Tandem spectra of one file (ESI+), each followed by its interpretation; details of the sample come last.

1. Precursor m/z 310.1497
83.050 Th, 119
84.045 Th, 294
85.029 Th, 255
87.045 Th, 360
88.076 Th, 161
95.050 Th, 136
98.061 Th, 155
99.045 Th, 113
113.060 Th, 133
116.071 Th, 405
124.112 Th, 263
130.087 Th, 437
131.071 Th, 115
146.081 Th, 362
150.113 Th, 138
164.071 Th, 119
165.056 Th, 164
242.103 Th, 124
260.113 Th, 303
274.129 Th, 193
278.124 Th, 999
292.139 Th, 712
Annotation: Peaks explained: 278.124 C11H20NO7+, 146.081 C6H12NO3+, 130.087 C6H12NO2+, 116.071 C5H10NO2+. Ion C12H24NO8+, likely [M+H]+ of C12H23NO8; structure open. Observed at 0.6 min.

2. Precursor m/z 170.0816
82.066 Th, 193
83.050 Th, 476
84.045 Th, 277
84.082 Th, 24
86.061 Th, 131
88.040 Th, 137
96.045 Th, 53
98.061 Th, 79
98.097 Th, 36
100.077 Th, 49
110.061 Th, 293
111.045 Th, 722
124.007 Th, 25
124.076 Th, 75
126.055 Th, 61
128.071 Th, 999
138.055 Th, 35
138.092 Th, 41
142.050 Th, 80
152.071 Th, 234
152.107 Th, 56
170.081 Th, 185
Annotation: Composition C8H12NO3+; not identified further. Observed at 0.7 min.

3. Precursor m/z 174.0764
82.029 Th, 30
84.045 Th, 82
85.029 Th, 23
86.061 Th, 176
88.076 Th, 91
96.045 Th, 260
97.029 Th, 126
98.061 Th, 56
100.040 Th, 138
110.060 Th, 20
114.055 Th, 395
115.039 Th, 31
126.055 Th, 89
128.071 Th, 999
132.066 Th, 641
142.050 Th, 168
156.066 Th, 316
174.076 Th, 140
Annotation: Fragments: 156.066 C7H10NO3+, 132.066 C5H10NO3+, 128.071 C6H10NO2+, 114.055 C5H8NO2+, 96.045 C5H6NO+, 86.061 C4H8NO+. Ion C7H12NO4+, likely [M+H]+ of C7H11NO4; structure open. Class: Carboxylic acids and derivatives. Observed at 0.7 min.

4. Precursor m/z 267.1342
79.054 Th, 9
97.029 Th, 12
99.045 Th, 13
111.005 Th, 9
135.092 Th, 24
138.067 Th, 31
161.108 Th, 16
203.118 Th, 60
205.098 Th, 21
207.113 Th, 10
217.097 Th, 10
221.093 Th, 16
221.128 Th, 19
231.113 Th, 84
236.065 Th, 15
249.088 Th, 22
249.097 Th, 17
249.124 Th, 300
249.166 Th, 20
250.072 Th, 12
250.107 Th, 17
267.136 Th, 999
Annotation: Ion C13H19N2O4+, likely [M+H]+ of C13H18N2O4; structure open. Observed at 0.9 min.
Candidates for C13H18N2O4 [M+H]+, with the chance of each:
O=C(O)CCCC(NCCc1cccnc1)C(=O)O (in silico) 0.19
none of these 0.81

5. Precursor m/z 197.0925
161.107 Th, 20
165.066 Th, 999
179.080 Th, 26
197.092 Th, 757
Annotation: Composition C9H13N2O3+; not identified further. Observed at 1.0 min.

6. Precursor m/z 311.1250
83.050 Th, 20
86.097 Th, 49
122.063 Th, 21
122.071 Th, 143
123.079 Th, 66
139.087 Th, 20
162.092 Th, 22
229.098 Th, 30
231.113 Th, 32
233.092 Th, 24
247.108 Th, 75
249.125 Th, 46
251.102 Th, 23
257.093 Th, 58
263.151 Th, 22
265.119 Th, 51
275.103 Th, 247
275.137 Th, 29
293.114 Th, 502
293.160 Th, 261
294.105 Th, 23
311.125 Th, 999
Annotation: Composition C14H19N2O6+; not identified further. Observed at 1.0 min.

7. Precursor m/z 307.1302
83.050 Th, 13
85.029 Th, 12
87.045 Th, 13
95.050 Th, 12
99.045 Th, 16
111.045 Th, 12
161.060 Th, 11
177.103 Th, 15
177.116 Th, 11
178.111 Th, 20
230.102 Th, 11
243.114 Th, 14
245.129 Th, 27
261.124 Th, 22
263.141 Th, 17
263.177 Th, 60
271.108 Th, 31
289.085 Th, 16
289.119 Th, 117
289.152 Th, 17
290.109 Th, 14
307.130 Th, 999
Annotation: Peaks explained: 289.119 C15H17N2O4+, 271.108 C15H15N2O3+, 263.141 C14H19N2O3+, 261.124 C14H17N2O3+, 245.129 C14H17N2O2+, 99.045 C5H7O2+. Composition C15H19N2O5+; not identified further. Observed at 1.0 min.

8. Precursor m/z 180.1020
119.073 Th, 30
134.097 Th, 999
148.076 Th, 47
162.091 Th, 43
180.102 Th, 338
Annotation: Ion C10H14NO2+, likely [M+H]+ of C10H13NO2; structure open. Observed at 1.2 min.
Candidates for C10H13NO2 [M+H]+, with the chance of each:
N-Methylphenylalanine, CNC(Cc1ccccc1)C(=O)O 0.06
fusaric acid, CCCCc1ccc(C(=O)O)nc1 0.04
none of these 0.90

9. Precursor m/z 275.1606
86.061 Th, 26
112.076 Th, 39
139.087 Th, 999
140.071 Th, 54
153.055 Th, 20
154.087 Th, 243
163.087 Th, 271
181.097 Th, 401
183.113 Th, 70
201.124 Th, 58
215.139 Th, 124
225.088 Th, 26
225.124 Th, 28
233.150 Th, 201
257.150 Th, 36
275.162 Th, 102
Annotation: Assigned ions: 233.150 C10H21N2O4+, 215.139 C10H19N2O3+, 181.097 C9H13N2O2+, 163.087 C9H11N2O+, 154.087 C8H12NO2+, 139.087 C7H11N2O+. Composition C12H23N2O5+; not identified further. Observed at 1.4 min.

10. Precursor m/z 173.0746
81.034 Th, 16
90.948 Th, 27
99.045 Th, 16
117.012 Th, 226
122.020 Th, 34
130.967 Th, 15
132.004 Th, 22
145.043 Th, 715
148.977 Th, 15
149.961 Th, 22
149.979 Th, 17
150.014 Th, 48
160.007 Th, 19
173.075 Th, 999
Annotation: Ion C7H13N2OS+, likely [M+H]+ of C7H12N2OS; structure open. Observed at 1.5 min.

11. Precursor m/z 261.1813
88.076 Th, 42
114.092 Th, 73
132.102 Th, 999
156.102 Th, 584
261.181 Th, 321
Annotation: Composition C12H25N2O4+; not identified further. Observed at 1.7 min.

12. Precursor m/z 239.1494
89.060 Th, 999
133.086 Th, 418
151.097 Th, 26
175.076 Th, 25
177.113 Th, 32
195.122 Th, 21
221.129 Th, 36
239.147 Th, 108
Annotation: Composition C10H23O6+; not identified further. Class: Organooxygen compounds. Possibly formed in the source. Observed at 2.2 min.

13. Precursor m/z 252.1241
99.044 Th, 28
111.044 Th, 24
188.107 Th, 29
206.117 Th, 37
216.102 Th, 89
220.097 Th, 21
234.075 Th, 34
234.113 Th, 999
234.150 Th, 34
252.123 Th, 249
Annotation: Fragment formulas: 234.113 C13H16NO3+, 216.102 C13H14NO2+. Ion C13H18NO4+, likely [M+H]+ of C13H17NO4; structure open. Observed at 2.5 min.

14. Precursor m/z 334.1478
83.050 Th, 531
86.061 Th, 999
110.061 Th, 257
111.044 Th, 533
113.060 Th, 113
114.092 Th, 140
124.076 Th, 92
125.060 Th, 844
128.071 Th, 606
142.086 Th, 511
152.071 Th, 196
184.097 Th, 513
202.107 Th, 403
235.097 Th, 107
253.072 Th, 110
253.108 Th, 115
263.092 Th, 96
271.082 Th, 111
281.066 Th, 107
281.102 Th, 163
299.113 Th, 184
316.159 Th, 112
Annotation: Composition C14H24NO8+; not identified further. Observed at 2.5 min.

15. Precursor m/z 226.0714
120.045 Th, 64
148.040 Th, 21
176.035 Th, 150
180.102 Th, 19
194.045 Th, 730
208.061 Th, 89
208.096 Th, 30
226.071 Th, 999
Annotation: Fragments: 208.061 C10H10NO4+, 194.045 C9H8NO4+, 176.035 C9H6NO3+, 120.045 C7H6NO+. Ion C10H12NO5+, likely [M+H]+ of C10H11NO5; structure open. Observed at 2.7 min.

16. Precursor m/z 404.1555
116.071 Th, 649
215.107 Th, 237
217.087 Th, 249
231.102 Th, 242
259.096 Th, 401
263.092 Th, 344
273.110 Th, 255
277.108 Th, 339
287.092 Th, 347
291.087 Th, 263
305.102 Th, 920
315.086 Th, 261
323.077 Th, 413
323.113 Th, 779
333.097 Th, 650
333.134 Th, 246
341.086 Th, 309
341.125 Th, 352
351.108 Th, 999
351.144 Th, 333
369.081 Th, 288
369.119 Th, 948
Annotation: Composition C17H26NO10+; not identified further. Observed at 2.7 min.

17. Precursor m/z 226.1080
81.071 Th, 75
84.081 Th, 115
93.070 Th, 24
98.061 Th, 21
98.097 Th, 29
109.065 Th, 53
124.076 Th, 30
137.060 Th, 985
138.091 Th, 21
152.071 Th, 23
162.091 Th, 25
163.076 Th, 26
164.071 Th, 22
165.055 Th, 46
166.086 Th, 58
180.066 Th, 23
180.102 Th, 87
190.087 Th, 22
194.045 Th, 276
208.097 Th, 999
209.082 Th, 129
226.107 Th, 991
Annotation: Ion C11H16NO4+, likely [M+H]+ of C11H15NO4; structure open. Observed at 2.8 min.

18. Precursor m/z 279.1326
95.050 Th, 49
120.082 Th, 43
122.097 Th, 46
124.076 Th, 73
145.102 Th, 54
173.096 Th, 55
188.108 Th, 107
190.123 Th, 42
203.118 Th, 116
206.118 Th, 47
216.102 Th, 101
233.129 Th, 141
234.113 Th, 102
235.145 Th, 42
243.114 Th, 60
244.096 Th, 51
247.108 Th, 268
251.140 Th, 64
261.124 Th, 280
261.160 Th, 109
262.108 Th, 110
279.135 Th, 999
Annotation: Assigned ions: 262.108 C14H16NO4+, 261.124 C14H17N2O3+, 247.108 C13H15N2O3+, 233.129 C13H17N2O2+, 203.118 C12H15N2O+, 188.108 C12H14NO+. Composition C14H19N2O4+; not identified further. Observed at 2.8 min.

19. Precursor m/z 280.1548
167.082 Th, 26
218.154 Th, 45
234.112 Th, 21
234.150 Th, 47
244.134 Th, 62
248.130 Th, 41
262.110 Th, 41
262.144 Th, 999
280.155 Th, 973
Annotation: Main product ions: 262.144 C15H20NO3+, 248.130 C14H18NO3+, 244.134 C15H18NO2+, 234.150 C14H20NO2+, 218.154 C14H20NO+. Composition C15H22NO4+; not identified further. Observed at 2.8 min.

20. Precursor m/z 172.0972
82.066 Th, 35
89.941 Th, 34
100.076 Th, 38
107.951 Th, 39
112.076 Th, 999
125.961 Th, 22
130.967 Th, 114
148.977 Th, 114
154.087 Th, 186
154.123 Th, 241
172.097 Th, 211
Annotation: Peaks explained: 154.087 C8H12NO2+, 112.076 C6H10NO+. Ion C8H14NO3+, likely [M+H]+ of C8H13NO3; structure open. Observed at 2.9 min.

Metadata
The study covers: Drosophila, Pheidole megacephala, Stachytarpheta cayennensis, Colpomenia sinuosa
Mass spectrometer: Q Exactive
Material: seawater dissolved organic matter
Extract: methanol (100%)
Latitude and longitude as deposited: 21.65 N, 158.07 W
Method: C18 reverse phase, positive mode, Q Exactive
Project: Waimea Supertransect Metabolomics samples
